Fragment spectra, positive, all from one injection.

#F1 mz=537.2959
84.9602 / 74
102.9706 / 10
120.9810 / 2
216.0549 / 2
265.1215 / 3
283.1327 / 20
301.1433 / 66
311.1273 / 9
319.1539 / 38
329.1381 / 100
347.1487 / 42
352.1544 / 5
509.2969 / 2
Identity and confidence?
No annotation. RT = 138 s

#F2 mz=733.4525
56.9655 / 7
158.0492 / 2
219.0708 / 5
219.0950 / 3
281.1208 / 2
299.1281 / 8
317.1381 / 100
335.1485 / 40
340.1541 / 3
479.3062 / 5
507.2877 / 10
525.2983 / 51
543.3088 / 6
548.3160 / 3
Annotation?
No confident match or formula. RT = 140 s

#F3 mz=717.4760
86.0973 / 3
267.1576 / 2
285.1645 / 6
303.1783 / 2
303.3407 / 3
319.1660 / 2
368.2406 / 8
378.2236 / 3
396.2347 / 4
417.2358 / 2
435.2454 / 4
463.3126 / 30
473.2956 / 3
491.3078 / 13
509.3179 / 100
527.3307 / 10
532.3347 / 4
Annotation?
Unassigned. RT = 145 s

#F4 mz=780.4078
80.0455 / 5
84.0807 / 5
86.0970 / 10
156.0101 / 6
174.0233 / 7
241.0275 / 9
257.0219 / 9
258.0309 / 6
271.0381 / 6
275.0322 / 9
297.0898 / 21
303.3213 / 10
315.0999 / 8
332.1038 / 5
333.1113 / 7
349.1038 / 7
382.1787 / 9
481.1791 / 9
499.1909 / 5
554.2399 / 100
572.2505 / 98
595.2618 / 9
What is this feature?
Unassigned. RT = 146 s

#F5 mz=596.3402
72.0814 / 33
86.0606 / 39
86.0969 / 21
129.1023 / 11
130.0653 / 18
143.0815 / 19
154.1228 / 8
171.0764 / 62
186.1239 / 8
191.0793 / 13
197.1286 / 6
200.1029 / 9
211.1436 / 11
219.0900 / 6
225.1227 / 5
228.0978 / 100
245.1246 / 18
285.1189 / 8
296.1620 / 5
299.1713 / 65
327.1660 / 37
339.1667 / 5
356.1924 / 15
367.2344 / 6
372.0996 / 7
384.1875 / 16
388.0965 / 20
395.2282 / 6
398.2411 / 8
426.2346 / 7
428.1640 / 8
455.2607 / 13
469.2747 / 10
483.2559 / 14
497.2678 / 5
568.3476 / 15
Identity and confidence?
Likely formula C27H45N7O8 ([M+H]+, ion C27H46N7O8+). Class: Carboxylic acids and derivatives. RT = 147 s.
Annotated peaks: 72.0814 C4H10N+; 86.0606 C4H8NO+; 86.0969 C5H12N+; 129.1023 C6H13N2O+; 130.0653 C9H8N+; 143.0815 C6H11N2O2+; 154.1228 C9H16NO+; 171.0764 C7H11N2O3+; 186.1239 C8H16N3O2+; 197.1286 C10H17N2O2+; 200.1029 C8H14N3O3+; 211.1436 C9H17N5O+•; 228.0978 C9H14N3O4+; 245.1246 C9H17N4O4+; 327.1660 C12H21N7O4+•; 339.1667 C15H23N4O5+; 398.2411 C18H32N5O5+; 426.2346 C19H32N5O6+; 568.3476 C26H46N7O7+

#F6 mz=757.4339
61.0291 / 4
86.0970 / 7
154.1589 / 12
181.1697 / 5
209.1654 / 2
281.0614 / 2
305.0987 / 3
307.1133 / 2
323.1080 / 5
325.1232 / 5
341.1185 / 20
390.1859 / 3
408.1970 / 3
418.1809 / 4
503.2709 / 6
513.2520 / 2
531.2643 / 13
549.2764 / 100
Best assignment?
Not annotated. RT = 148 s

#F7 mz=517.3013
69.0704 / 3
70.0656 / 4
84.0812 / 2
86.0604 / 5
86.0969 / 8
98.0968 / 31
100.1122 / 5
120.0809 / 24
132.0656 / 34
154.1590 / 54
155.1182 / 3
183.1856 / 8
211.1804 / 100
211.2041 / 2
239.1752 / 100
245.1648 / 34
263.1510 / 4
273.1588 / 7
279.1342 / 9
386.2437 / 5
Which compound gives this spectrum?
Composition C27H41N4O6+; not identified further. Another ion of the same compound would help confirm this. RT = 150 s.
Annotated peaks: 86.0604 C4H8NO+; 86.0969 C5H12N+; 98.0968 C6H12N+; 100.1122 C6H14N+; 120.0809 C8H10N+; 132.0656 C5H10NO3+; 154.1590 C10H20N+; 183.1856 C11H23N2+; 211.1804 C12H23N2O+; 239.1752 C13H23N2O2+; 245.1648 C15H21N2O+; 263.1510 C13H19N4O2+; 279.1342 C14H19N2O4+; 386.2437 C22H32N3O3+

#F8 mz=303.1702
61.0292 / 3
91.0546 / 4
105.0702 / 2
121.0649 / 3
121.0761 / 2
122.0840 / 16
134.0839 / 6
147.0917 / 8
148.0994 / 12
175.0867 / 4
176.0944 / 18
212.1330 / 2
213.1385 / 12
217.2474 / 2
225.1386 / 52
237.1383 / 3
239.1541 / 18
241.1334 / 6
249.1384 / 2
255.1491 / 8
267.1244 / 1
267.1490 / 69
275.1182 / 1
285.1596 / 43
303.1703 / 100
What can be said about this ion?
Likely formula C17H22N2O3 ([M+H]+, ion C17H23N2O3+). RT = 150 s.
Annotated peaks: 61.0292 C2H5O2+; 91.0546 C7H7+; 122.0840 C7H10N2+•; 147.0917 C9H11N2+; 148.0994 C9H12N2+•; 175.0867 C10H11N2O+; 176.0944 C10H12N2O+•; 213.1385 C14H17N2+; 225.1386 C15H17N2+; 237.1383 C16H17N2+; 239.1541 C16H19N2+; 241.1334 C15H17N2O+; 255.1491 C16H19N2O+; 267.1490 C17H19N2O+; 285.1596 C17H21N2O2+; 303.1703 precursor

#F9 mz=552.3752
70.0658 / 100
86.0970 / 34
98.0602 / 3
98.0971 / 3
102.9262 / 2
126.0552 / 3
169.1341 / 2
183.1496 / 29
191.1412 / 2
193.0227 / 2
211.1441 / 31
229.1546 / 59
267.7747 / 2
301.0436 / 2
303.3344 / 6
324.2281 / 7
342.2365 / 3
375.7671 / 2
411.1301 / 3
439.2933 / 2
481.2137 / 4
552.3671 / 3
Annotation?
Likely formula C28H49N5O6 ([M+H]+, ion C28H50N5O6+). Class: Carboxylic acids and derivatives. RT = 155 s.
Annotated peaks: 70.0658 C4H8N+; 86.0970 C5H12N+; 183.1496 C10H19N2O+; 211.1441 C11H19N2O2+; 229.1546 C11H21N2O3+; 324.2281 C17H30N3O3+
Chance of each structure for C28H49N5O6 [M+H]+: CC(C)CC(N)C(=O)N1CCCC1C(=O)NC(CC(C)C)C(=O)N1CCCC1C(=O)NC(CC(C)C)C(=O)O (0.22); CCC(C)C(N)C(=O)N1CCCC1C(=O)NC(C(=O)N1CCCC1C(=O)NC(C(=O)O)C(C)CC)C(C)CC (in silico) (0.14); other (0.64)

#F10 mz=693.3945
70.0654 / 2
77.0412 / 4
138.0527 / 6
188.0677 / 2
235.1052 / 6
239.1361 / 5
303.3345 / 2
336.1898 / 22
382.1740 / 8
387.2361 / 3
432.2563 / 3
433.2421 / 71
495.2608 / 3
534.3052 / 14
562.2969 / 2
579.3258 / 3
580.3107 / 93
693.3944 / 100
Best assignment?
Likely formula C35H54N6O7 ([M+Na]+, ion C35H54N6NaO7+). Class: Polypeptides. RT = 159 s.
Annotated peaks: 138.0527 C5H9NNaO2+; 239.1361 C7H19N4O5+; 336.1898 C15H27N3NaO4+; 534.3052 C28H41N5NaO4+; 580.3107 C29H43N5NaO6+; 693.3944 precursor
Chance of each structure for C35H54N6O7 [M+Na]+: CC(C)CC(NC(=O)C(Cc1ccccc1)NC(=O)C1CCCN1C(=O)C1CCCN1C(=O)C(NC(=O)C(N)C(C)C)C(C)C)C(=O)O (0.45); CCC(C)C(NC(=O)C(Cc1ccccc1)NC(=O)C1CCCN1C(=O)C1CCCN1C(=O)C(NC(=O)C(N)C(C)C)C(C)C)C(=O)O (in silico) (0.05); other (0.50)

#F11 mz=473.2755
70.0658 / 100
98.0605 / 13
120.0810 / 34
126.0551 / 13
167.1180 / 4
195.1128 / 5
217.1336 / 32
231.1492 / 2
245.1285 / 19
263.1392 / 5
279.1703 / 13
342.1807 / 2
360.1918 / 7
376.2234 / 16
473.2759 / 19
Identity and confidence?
Likely formula C25H36N4O5 ([M+H]+, ion C25H37N4O5+). RT = 160 s.
Annotated peaks: 70.0658 C4H8N+; 98.0605 C5H8NO+; 120.0810 C8H10N+; 126.0551 C6H8NO2+; 195.1128 C10H15N2O2+; 217.1336 C13H17N2O+; 245.1285 C14H17N2O2+; 263.1392 C14H19N2O3+; 279.1703 C15H23N2O3+; 360.1918 C19H26N3O4+; 376.2234 C20H30N3O4+; 473.2759 precursor
Chance of each structure for C25H36N4O5 [M+H]+: CC(C)CC(NC(=O)C(Cc1ccccc1)NC(=O)C1CCCN1C(=O)C1CCCN1)C(=O)O (in silico) (0.16); CCC(C)C(NC(=O)C(Cc1ccccc1)NC(=O)C1CCCN1C(=O)C1CCCN1)C(=O)O (in silico) (0.07); other (0.77)

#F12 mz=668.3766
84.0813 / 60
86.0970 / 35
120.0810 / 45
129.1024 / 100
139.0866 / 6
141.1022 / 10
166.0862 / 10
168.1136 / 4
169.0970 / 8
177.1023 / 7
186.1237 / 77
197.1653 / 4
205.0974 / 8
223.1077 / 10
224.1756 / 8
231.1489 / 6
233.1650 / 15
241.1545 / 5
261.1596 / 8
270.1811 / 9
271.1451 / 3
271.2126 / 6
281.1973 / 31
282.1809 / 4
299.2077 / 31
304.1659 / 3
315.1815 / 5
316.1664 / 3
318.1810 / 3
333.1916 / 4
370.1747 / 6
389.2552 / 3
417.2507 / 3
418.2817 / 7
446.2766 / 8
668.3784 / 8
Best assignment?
Likely formula C34H49N7O7 ([M+H]+, ion C34H50N7O7+). Class: Polypeptides. RT = 160 s.
Annotated peaks: 84.0813 C5H10N+; 86.0970 C5H12N+; 120.0810 C8H10N+; 129.1024 C6H13N2O+; 139.0866 C7H11N2O+; 141.1022 C7H13N2O+; 166.0862 C9H12NO2+; 168.1136 C8H14N3O+; 169.0970 C8H13N2O2+; 177.1023 C10H13N2O+; 186.1237 C8H16N3O2+; 197.1653 C11H21N2O+; 205.0974 C11H13N2O2+; 223.1077 C11H15N2O3+; 224.1756 C12H22N3O+; 231.1489 C14H19N2O+; 233.1650 C14H21N2O+; 241.1545 C12H21N2O3+; 261.1596 C15H21N2O2+; 270.1811 C13H24N3O3+; 299.2077 C14H27N4O3+; 333.1916 C16H29O7+; 446.2766 C23H36N5O4+; 668.3784 precursor

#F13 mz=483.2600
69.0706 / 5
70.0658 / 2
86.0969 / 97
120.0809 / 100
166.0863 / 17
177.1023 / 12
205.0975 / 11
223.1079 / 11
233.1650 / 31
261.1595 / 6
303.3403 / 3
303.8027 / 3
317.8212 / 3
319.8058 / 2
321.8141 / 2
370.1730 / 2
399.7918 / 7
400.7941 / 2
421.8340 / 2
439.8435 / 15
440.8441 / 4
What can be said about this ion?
Likely formula C26H34N4O5 ([M+H]+, ion C26H35N4O5+). Class: Polypeptides. RT = 161 s.
Annotated peaks: 69.0706 C5H9+; 86.0969 C5H12N+; 120.0809 C8H10N+; 166.0863 C9H12NO2+; 177.1023 C10H13N2O+; 205.0975 C11H13N2O2+; 223.1079 C11H15N2O3+; 233.1650 C14H21N2O+
Chance of each structure for C26H34N4O5 [M+H]+: CC(C)CC(N)C(=O)NC(Cc1ccccc1)C(=O)NCC(=O)NC(Cc1ccccc1)C(=O)O (in silico) (0.12); CC(C)CC(NC(=O)C(N)Cc1ccccc1)C(=O)NCC(=O)NC(Cc1ccccc1)C(=O)O (in silico) (0.03); other (0.85)

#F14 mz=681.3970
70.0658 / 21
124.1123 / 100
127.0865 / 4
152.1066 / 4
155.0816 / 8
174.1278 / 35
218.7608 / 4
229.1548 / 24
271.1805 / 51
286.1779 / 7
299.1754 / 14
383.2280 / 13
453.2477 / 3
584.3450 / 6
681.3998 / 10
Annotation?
Likely formula C36H52N6O7 ([M+H]+, ion C36H53N6O7+). RT = 164 s.
Annotated peaks: 70.0658 C4H8N+; 124.1123 C8H14N+; 127.0865 C6H11N2O+; 155.0816 C7H11N2O2+; 174.1278 C12H16N+; 229.1548 C11H21N2O3+; 271.1805 C17H23N2O+; 299.1754 C18H23N2O2+; 584.3450 C31H46N5O6+; 681.3998 precursor

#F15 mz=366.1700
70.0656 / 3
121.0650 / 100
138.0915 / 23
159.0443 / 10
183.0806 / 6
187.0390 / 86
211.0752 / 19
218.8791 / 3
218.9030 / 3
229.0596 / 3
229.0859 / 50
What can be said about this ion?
Composition C22H24NO4+; not identified further. RT = 164 s.
Annotated peaks: 121.0650 C8H9O+; 138.0915 C8H12NO+; 159.0443 C10H7O2+; 183.0806 C13H11O+; 187.0390 C11H7O3+; 211.0752 C14H11O2+; 229.0859 C14H13O3+

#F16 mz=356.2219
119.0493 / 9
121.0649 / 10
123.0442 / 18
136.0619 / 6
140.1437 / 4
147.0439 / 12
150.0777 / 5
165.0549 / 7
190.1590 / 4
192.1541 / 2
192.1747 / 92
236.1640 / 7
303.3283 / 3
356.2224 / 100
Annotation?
Composition C22H30NO3+; not identified further. RT = 164 s.
Annotated peaks: 119.0493 C8H7O+; 121.0649 C8H9O+; 123.0442 C7H7O2+; 140.1437 C9H18N+; 147.0439 C9H7O2+; 165.0549 C9H9O3+; 190.1590 C13H20N+; 192.1747 C13H22N+; 356.2224 precursor

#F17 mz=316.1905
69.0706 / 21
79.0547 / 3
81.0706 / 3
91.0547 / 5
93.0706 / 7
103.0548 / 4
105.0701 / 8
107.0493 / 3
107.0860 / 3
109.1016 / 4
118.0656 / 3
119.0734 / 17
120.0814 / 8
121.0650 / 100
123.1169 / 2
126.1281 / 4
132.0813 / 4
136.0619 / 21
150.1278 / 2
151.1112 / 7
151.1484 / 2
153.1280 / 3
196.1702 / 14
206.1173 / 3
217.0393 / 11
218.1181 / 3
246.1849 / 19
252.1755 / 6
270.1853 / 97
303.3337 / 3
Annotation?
Likely formula C19H25NO3 ([M+H]+, ion C19H26NO3+). RT = 168 s.
Annotated peaks: 69.0706 C5H9+; 91.0547 C7H7+; 93.0706 C7H9+; 103.0548 C8H7+; 105.0701 C8H9+; 119.0734 C8H9N+•; 120.0814 C8H10N+; 121.0650 C8H9O+; 126.1281 C8H16N+; 151.1112 C10H15O+; 196.1702 C12H22NO+; 246.1849 C16H24NO+; 252.1755 C18H22N+; 270.1853 C18H24NO+

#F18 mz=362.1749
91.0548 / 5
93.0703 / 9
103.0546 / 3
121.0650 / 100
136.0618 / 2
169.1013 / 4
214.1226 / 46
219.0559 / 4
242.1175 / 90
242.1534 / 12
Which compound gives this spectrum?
Composition C23H24NO3+; not identified further. RT = 169 s.
Annotated peaks: 91.0548 C7H7+; 93.0703 C7H9+; 121.0650 C8H9O+; 214.1226 C14H16NO+; 242.1175 C15H16NO2+

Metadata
Sample origin: Staphylococcus
Instrument: Q Exactive HF
Preparation in this study: Butanol extraction of culture supernatant; LC-MS/MS on Q Exactive HF.
Study design: Butanol-extracted peptides from bacterial culture supernatants of Staphylococcus were analysed by non-targeted LC-MS/MS. The design includes heterologous expression of an antimicrobial peptide gene cluster and knockouts of individual cluster genes, plus cultures in different media.
This injection: medium: BHI
Study: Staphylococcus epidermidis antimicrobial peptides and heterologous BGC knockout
Keywords: Antimicrobial Peptides, Non-targeted Metabolomics
